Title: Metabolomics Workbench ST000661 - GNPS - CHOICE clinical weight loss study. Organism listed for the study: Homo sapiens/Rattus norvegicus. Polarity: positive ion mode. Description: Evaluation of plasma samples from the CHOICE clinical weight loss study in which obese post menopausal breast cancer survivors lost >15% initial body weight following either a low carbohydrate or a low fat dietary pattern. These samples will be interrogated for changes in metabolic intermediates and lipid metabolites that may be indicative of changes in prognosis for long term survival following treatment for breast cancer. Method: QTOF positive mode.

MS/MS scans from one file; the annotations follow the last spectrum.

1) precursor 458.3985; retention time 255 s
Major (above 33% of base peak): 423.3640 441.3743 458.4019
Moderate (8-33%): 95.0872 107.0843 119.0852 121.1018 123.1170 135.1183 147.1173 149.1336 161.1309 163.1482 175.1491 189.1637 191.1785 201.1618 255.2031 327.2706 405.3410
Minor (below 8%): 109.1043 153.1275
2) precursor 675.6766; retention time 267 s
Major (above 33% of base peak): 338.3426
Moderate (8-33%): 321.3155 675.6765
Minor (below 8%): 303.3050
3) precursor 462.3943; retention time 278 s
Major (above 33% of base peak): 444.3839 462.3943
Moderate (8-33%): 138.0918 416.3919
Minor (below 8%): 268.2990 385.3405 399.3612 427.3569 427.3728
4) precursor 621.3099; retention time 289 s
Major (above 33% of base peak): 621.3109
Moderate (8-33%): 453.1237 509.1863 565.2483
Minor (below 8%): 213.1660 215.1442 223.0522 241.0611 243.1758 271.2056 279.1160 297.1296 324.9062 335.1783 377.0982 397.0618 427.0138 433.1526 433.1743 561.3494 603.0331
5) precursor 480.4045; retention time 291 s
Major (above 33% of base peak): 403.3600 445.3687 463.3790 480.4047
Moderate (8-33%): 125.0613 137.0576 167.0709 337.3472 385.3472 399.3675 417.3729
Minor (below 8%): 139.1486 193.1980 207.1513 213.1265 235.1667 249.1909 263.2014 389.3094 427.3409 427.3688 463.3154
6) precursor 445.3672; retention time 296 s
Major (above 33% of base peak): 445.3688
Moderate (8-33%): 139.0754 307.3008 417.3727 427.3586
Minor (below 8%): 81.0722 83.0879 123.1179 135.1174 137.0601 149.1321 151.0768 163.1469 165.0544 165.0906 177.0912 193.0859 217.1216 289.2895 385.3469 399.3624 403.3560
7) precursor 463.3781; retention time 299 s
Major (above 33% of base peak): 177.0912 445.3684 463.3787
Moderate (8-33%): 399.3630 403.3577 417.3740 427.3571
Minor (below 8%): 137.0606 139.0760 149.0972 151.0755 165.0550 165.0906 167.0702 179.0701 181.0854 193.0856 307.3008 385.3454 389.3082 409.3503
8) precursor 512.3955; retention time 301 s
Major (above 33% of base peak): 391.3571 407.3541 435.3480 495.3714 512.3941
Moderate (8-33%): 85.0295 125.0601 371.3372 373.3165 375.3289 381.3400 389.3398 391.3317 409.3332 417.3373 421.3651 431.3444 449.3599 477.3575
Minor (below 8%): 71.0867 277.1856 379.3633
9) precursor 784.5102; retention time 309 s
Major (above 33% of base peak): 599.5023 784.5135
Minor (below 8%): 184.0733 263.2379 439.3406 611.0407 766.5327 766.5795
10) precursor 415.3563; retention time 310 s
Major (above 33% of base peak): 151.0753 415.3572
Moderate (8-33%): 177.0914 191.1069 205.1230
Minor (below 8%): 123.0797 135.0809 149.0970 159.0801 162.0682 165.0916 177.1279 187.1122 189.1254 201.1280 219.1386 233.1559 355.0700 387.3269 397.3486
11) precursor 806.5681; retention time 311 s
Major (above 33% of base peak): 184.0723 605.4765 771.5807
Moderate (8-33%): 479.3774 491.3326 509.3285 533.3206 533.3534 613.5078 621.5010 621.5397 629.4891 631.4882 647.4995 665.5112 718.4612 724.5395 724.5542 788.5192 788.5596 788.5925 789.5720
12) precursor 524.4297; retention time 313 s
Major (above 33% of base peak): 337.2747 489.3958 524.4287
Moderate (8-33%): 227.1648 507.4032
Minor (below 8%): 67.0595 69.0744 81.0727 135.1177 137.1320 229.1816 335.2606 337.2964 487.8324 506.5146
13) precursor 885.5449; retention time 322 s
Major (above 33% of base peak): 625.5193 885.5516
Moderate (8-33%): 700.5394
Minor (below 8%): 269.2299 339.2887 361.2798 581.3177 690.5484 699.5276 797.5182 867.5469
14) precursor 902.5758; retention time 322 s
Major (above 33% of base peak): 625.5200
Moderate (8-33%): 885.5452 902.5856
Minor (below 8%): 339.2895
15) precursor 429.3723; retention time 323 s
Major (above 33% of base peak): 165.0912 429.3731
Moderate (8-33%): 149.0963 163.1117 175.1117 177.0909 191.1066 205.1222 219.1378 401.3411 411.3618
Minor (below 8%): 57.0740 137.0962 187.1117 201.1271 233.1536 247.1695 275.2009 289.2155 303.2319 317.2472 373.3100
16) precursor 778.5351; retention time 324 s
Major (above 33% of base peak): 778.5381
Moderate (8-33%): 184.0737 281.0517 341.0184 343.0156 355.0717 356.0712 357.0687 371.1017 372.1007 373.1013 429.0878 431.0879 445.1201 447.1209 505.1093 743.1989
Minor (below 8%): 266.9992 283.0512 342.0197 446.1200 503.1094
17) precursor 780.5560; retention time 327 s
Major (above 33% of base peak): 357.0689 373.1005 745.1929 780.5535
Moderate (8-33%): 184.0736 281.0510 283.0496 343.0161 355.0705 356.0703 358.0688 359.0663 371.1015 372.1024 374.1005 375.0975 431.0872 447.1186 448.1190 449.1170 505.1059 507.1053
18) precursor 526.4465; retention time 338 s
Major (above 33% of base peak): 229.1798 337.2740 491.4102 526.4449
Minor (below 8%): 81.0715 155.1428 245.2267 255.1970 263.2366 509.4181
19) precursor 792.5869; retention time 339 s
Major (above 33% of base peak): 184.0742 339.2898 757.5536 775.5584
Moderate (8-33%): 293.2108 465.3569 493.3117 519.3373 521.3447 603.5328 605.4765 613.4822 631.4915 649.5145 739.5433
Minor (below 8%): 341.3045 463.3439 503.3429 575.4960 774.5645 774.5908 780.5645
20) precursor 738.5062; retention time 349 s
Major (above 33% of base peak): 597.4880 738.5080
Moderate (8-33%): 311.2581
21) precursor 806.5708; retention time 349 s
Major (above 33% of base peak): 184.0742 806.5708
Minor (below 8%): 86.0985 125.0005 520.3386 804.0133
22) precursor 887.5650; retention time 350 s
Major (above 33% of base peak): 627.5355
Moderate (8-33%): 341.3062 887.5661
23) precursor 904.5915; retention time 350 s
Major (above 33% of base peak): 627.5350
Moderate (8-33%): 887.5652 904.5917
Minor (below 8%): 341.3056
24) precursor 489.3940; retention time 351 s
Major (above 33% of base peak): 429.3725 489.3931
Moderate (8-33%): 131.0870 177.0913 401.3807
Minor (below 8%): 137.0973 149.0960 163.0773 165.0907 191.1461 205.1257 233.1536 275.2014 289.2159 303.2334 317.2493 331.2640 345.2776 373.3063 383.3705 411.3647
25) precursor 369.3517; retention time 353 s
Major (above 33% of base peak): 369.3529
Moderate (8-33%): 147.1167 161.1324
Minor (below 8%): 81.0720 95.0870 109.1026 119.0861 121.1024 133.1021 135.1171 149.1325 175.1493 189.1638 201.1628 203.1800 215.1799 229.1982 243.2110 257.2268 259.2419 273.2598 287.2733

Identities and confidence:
1 (458.3985): Ion C30H52NO2+, likely [M+NH4]+ of C30H48O2; structure open.
Annotated peaks: 458.4019 precursor; 441.3743 C30H49O2+; 423.3640 C30H47O+; 327.2706 C23H35O+; 189.1637 C14H21+; 175.1491 C13H19+; 163.1482 C12H19+; 153.1275 C10H17O+; 149.1336 C11H17+; 147.1173 C11H15+; 123.1170 C9H15+; 121.1018 C9H13+; 119.0852 C9H11+
2 (675.6766): Composition C44H87N2O2+; not identified further. Likely class: Fatty Acyls. (p = 0.98).
Annotated peaks: 675.6765 precursor; 338.3426 C22H44NO+; 321.3155 C22H41O+; 303.3050 C22H39+
3 (462.3943): Composition C29H52NO3+; not identified further.
Annotated peaks: 462.3943 precursor; 444.3839 C29H50NO2+; 268.2990 C18H38N+; 138.0918 C8H12NO+
4 (621.3099): Ion C33H51O7P2+, likely [M+H]+ of C33H50O7P2; structure open. Likely class: Benzene and substituted derivatives.
Annotated peaks: 621.3109 precursor; 565.2483 C29H43O7P2+; 509.1863 C25H35O7P2+; 453.1237 C21H27O7P2+; 433.1526 C19H31O7P2+; 397.0618 C17H19O7P2+; 335.1783 C19H28O3P+; 271.2056 C19H27O+; 223.0522 C11H12O3P+; 215.1442 C15H19O+
Ranked candidates for C33H50O7P2 [M+H]+: CC(C)(C)c1ccc(OP2OCC3(CO2)COP(=O)(Oc2ccc(C(C)(C)C)cc2C(C)(C)C)OC3)c(C(C)(C)C)c1: 0.30; CC(C)(C)c1ccc(OP2(=O)OCC3(CO2)COP(=O)(c2ccc(C(C)(C)C)cc2C(C)(C)C)OC3)c(C(C)(C)C)c1 (in silico): 0.04; other: 0.66
5 (480.4045): Composition C29H54NO4+; not identified further. (p = 0.99).
Annotated peaks: 480.4047 precursor; 463.3790 C29H51O4+; 445.3687 C29H49O3+; 417.3729 C28H49O2+; 403.3600 C27H47O2+; 385.3472 C27H45O+; 337.3472 C23H45O+; 263.2014 C17H27O2+; 167.0709 C9H11O3+
6 (445.3672): Composition C29H49O3+; not identified further. (p = 0.98).
Annotated peaks: 445.3688 precursor; 427.3586 C29H47O2+; 417.3727 C28H49O2+; 403.3560 C27H47O2+; 399.3624 C28H47O+; 385.3469 C27H45O+; 307.3008 C21H39O+; 289.2895 C21H37+; 217.1216 C14H17O2+; 193.0859 C11H13O3+; 177.0912 C11H13O2+; 165.0906 C10H13O2+; 165.0544 C9H9O3+; 149.1321 C11H17+; 139.0754 C8H11O2+; 137.0601 C8H9O2+; 135.1174 C10H15+; 123.1179 C9H15+
7 (463.3781): Composition C29H51O4+; not identified further. (p = 1.00).
Annotated peaks: 463.3787 precursor; 445.3684 C29H49O3+; 427.3571 C29H47O2+; 417.3740 C28H49O2+; 403.3577 C27H47O2+; 399.3630 C28H47O+; 177.0912 C11H13O2+; 167.0702 C9H11O3+; 139.0760 C8H11O2+
8 (512.3955): Composition C29H54NO6+; not identified further.
Annotated peaks: 512.3941 precursor; 495.3714 C29H51O6+; 477.3575 C29H49O5+; 435.3480 C27H47O4+; 417.3373 C27H45O3+; 409.3332 C25H45O4+; 407.3541 C26H47O3+; 391.3571 C26H47O2+; 381.3400 C27H43N+•; 125.0601 C7H9O2+; 85.0295 C4H5O2+; 71.0867 C5H11+
9 (784.5102): PS 36:4, C42H74NO10P, [M+H]+; phosphatidylserine by its class-specific fragments.
Annotated peaks: 784.5135 precursor; 599.5023 C39H67O4+
10 (415.3563): Composition C28H47O2+; not identified further. (p = 0.99).
Annotated peaks: 415.3572 precursor; 387.3269 C26H43O2+; 219.1386 C14H19O2+; 205.1230 C13H17O2+; 191.1069 C12H15O2+; 177.0914 C11H13O2+; 165.0916 C10H13O2+; 151.0753 C9H11O2+
11 (806.5681): phosphatidylcholine; PC 38:6; C46H80NO8P; [M+H]+.
Annotated peaks: 789.5720 C46H80NO7P+•; 788.5596 C46H79NO7P+; 724.5395 C42H77O7P+•; 718.4612 C41H67O8P+•; 665.5112 C36H74O8P+; 631.4882 C39H68O4P+; 621.5397 C39H74O3P+; 509.3285 C28H48NO5P+•; 479.3774 C32H49NO2+•
12 (524.4297): [M+NH4]+ of DG 10:1_18:2, C31H54O5 (rule-based lipid annotation).
Annotated peaks: 524.4287 precursor; 507.4032 C31H55O5+; 489.3958 C31H53O4+; 337.2747 C21H37O3+; 335.2606 C21H35O3+; 227.1648 C13H23O3+; 135.1177 C10H15+
13 (885.5449): Ion C47H82O13P+, likely [M+H]+ of C47H81O13P; structure open. Likely class: Glycerophospholipids. (p = 0.99).
Annotated peaks: 885.5516 precursor; 339.2887 C21H39O3+
14 (902.5758): phosphatidylinositol; PI 38:5; C47H81O13P; [M+NH4]+.
Annotated peaks: 902.5856 precursor; 339.2895 C21H39O3+
15 (429.3723): Composition C29H49O2+; not identified further. Likely class: Prenol lipids. (p = 0.99).
Annotated peaks: 429.3731 precursor; 411.3618 C29H47O+; 401.3411 C27H45O2+; 373.3100 C25H41O2+; 317.2472 C21H33O2+; 303.2319 C20H31O2+; 289.2155 C19H29O2+; 275.2009 C18H27O2+; 247.1695 C16H23O2+; 233.1536 C15H21O2+; 219.1378 C14H19O2+; 205.1222 C13H17O2+; 201.1271 C14H17O+; 191.1066 C12H15O2+; 187.1117 C13H15O+; 177.0909 C11H13O2+; 175.1117 C12H15O+; 165.0912 C10H13O2+; 163.1117 C11H15O+; 149.0963 C10H13O+; 137.0962 C9H13O+
16 (778.5351): phosphatidylcholine; PC 36:6; C44H76NO8P; [M+H]+.
Annotated peaks: 778.5381 precursor; 283.0512 C16H12O3P+; 184.0737 C5H15NO4P+
17 (780.5560): Level 3: PC 36:5 | C44H78NO8P | [M+H]+.
Annotated peaks: 780.5535 precursor; 374.1005 C15H21NO8P+; 358.0688 C14H17NO8P+; 184.0736 C5H15NO4P+
18 (526.4465): Lipid: DG 10:0_18:2 (C31H56O5, [M+NH4]+).
Annotated peaks: 526.4449 precursor; 491.4102 C31H55O4+; 337.2740 C21H37O3+; 263.2366 C18H31O+; 229.1798 C13H25O3+; 155.1428 C10H19O+
19 (792.5869): Lipid: PC O-38:6 (C46H82NO7P, [M+H]+).
Annotated peaks: 757.5536 C46H78O6P+; 739.5433 C46H76O5P+; 603.5328 C39H71O4+; 341.3045 C21H41O3+; 339.2898 C21H39O3+; 293.2108 C18H29O3+; 184.0742 C5H15NO4P+
20 (738.5062): Fragments are those of a phosphatidylethanolamine. Mass fits PE 36:5, C41H72NO8P, as [M+H]+.
Annotated peaks: 738.5080 precursor; 597.4880 C39H65O4+; 311.2581 C19H35O3+
21 (806.5708): Level 3: PC 38:6 | C46H80NO8P | [M+H]+.
Annotated peaks: 806.5708 precursor; 184.0742 C5H15NO4P+; 125.0005 C2H6O4P+
22 (887.5650): Ion C47H84O13P+, likely [M+H]+ of C47H83O13P; structure open. Likely class: Glycerophospholipids.
Annotated peaks: 887.5661 precursor; 627.5355 C41H71O4+; 341.3062 C21H41O3+
23 (904.5915): Ion C47H87NO13P+, likely [M+NH4]+ of C47H83O13P; structure open. Likely class: Glycerophospholipids.
Annotated peaks: 904.5917 precursor; 887.5652 C47H84O13P+; 627.5350 C41H71O4+; 341.3056 C21H41O3+
24 (489.3940): Composition C31H53O4+; not identified further. (p = 0.98).
Annotated peaks: 489.3931 precursor; 429.3725 C29H49O2+; 411.3647 C29H47O+; 401.3807 C28H49O+; 331.2640 C22H35O2+; 233.1536 C15H21O2+; 177.0913 C11H13O2+; 165.0907 C10H13O2+; 149.0960 C10H13O+; 137.0973 C9H13O+
25 (369.3517): Composition C27H45+; not identified further. Likely class: Steroids and steroid derivatives. Possibly formed in the source. (p = 1.00).
Annotated peaks: 369.3529 precursor; 287.2733 C21H35+; 259.2419 C19H31+; 257.2268 C19H29+; 243.2110 C18H27+; 215.1799 C16H23+; 203.1800 C15H23+; 189.1638 C14H21+; 175.1493 C13H19+; 161.1324 C12H17+; 149.1325 C11H17+; 147.1167 C11H15+; 135.1171 C10H15+; 133.1021 C10H13+; 121.1024 C9H13+; 119.0861 C9H11+
